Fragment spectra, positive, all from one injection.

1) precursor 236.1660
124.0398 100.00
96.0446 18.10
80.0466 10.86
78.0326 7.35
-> Ion C14H22NO2+, likely [M+H]+ of C14H21NO2; structure open. Likely class: Pyridines and derivatives. Estimated probability 0.95. RT 240 s.
Candidates for C14H21NO2 [M+H]+, with the chance of each: octan-2-yl pyridine-4-carboxylate, CCCCCCC(C)OC(=O)c1ccncc1: 0.12 | other: 0.88

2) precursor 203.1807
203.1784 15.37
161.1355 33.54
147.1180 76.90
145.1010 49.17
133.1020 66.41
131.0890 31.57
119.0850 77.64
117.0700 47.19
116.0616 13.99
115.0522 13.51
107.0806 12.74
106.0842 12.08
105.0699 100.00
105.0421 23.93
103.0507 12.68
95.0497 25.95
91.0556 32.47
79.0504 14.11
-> The ion is C15H23+. Estimated probability 1.00. RT 290 s.

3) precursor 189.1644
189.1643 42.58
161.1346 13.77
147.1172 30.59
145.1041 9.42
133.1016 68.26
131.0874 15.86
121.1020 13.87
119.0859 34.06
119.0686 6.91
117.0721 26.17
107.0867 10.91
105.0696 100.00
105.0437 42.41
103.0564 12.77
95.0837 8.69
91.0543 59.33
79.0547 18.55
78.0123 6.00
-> The ion is C14H21+. Estimated probability 0.93. RT 225 s.

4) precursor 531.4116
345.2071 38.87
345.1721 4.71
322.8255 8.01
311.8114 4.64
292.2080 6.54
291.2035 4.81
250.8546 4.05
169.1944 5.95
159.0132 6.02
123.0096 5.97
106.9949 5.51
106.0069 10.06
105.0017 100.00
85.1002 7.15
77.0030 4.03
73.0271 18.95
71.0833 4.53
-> Ion C30H59O5S+, likely [M+H]+ of C30H58O5S; structure open. Likely class: Carboxylic acids and derivatives. Estimated probability 0.95. RT 349 s.
Candidates for C30H58O5S [M+H]+, with the chance of each: Didodecyl 3,3'-sulphinylbispropionate, CCCCCCCCCCCCOC(=O)CC[S+]([O-])CCC(=O)OCCCCCCCCCCCC: 0.44 | CCCCCCCCCCCCOC(=O)CCSCCC(=O)OCCCCCCC(O)CCCCC: 0.04 | CCCCCCCCCCCCOC(=O)CCSCC(O)C(=O)OCCCCCCCCCCCC: 0.03 | CCCCCCCCCCCCOC(=O)CCSCCC(=O)OCCCCCCCCCCCCO (in silico): 0.03 | other: 0.46

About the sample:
MS platform: Maxis II HD Bruker q-TOF
Run type: standard
Dataset: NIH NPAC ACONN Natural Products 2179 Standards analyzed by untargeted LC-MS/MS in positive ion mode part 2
